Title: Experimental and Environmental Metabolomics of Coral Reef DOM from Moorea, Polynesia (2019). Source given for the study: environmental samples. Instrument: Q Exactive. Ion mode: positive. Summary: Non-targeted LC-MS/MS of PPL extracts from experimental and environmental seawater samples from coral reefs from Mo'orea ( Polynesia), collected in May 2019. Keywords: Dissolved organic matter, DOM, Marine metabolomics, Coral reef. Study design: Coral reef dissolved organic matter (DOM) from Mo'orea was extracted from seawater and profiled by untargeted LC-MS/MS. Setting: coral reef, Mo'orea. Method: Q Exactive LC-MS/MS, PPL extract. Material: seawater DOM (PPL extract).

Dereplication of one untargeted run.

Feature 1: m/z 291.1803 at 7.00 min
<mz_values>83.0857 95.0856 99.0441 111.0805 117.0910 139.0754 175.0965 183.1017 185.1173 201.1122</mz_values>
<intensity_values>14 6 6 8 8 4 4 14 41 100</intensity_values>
<ann>"C6H11+" "C7H11+" "C5H7O2+" "C7H11O+" "C6H13O2+" "" "" "" "C10H17O3+" "C10H17O4+"</ann>
-> Ion C14H27O6+, likely [M+H]+ of C14H26O6; structure open. Confidence 1.00.

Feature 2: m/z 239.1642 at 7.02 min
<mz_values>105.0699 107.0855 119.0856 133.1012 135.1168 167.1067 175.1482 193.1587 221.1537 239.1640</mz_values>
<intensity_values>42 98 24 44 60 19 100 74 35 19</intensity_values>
<ann>"C8H9+" "C8H11+" "C9H11+" "C10H13+" "C10H15+" "C10H15O2+" "C13H19+" "C13H21O+" "C14H21O2+" "precursor"</ann>
-> The ion is C14H23O3+. Confidence 1.00.

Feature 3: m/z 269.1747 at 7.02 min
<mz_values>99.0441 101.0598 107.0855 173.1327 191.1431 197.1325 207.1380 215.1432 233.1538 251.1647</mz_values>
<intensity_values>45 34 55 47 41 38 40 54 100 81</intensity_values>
<ann>"C5H7O2+" "C5H9O2+" "C8H11+" "C13H17+" "C13H19O+" "C15H17+" "C13H19O2+" "C15H19O+" "C15H21O2+" "C15H23O3+"</ann>
-> The ion is C15H25O4+. Confidence 1.00.

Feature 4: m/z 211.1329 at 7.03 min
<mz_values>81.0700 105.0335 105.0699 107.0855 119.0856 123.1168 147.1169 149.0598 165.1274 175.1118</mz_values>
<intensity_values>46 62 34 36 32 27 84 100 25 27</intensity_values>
<ann>"C6H9+" "C7H5O+" "C8H9+" "C8H11+" "C9H11+" "C9H15+" "C11H15+" "C9H9O2+" "C11H17O+" "C12H15O+"</ann>
-> The ion is C12H19O3+. Confidence 1.00.

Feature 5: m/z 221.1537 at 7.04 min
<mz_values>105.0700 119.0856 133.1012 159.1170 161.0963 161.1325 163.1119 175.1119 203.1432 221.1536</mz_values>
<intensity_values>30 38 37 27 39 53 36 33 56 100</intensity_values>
<ann>"C8H9+" "C9H11+" "C10H13+" "C12H15+" "C11H13O+" "C12H17+" "C11H15O+" "C12H15O+" "C14H19O+" "precursor"</ann>
-> The ion is C14H21O2+. Confidence 0.99.
